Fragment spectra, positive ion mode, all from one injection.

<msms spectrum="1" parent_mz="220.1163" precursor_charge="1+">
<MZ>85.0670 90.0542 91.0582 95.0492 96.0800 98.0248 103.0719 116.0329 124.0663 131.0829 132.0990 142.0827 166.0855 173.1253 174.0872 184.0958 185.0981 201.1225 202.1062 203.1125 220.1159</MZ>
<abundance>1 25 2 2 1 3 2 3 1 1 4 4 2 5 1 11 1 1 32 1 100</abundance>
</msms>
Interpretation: Level 3: C9H17NO5 | [M+H]+ | pantothenic acid or isomer | CC(C)(CO)C(O)C(=O)NCCC(=O)O. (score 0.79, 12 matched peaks). Elutes at 49 s.
Peak formulas, by exact mass: m/z 220.1159 precursor; m/z 202.1062 C9H16NO4+ (H2O lost); m/z 184.0958 C9H14NO3+ (2 H2O lost); m/z 166.0855 C9H12NO2+ (3 H2O lost); m/z 116.0329 C4H6NO3+ (C5H12O2 lost); m/z 95.0492 C6H7O+ (C3H11NO4 lost); m/z 90.0542 C3H8NO2+ (C6H10O3 lost)

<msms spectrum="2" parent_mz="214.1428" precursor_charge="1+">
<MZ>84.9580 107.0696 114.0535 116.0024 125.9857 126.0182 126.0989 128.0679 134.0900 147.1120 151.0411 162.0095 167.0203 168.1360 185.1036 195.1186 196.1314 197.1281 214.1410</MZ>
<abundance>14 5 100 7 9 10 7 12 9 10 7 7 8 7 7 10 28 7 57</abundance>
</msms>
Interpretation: Ion formula C11H20NO3+; adduct and structure open. Elutes at 60 s.
Peak formulas, by exact mass: m/z 214.1410 precursor; m/z 196.1314 C11H18NO2+ (H2O lost); m/z 168.1360 C10H18NO+ (CH2O2 lost); m/z 114.0535 C5H8NO2+ (C6H12O lost); m/z 107.0696 C4H11O3+ (C7H9N lost)

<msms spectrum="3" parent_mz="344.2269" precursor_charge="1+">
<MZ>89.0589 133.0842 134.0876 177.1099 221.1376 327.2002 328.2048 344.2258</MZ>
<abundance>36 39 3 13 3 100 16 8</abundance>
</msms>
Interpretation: C14H30O8, seen as [M+NH4]+; assigned to heptaethylene glycol, OCCOCCOCCOCCOCCOCCOCCO. Elutes at 139 s.
Chance of each structure for C14H30O8 [M+NH4]+: 0.97 heptaethylene glycol, OCCOCCOCCOCCOCCOCCOCCO; 0.03 none of these
Peak formulas, by exact mass: m/z 344.2258 precursor; m/z 327.2002 C14H31O8+ (NH3 lost); m/z 177.1099 C8H17O4+ (*CCOCCOCCOCCO); m/z 133.0842 C6H13O3+ (*CCOCCOCCO); m/z 89.0589 C4H9O2+ (*CCOCCO)

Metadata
Sample origin: Homo sapiens
Acquired on: maXis impact HD
Method: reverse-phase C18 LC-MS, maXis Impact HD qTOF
Extract: 90% ethanol-water
Material: stool (fecal swab)
Title: American Gut Phase 1 - Metabolomics
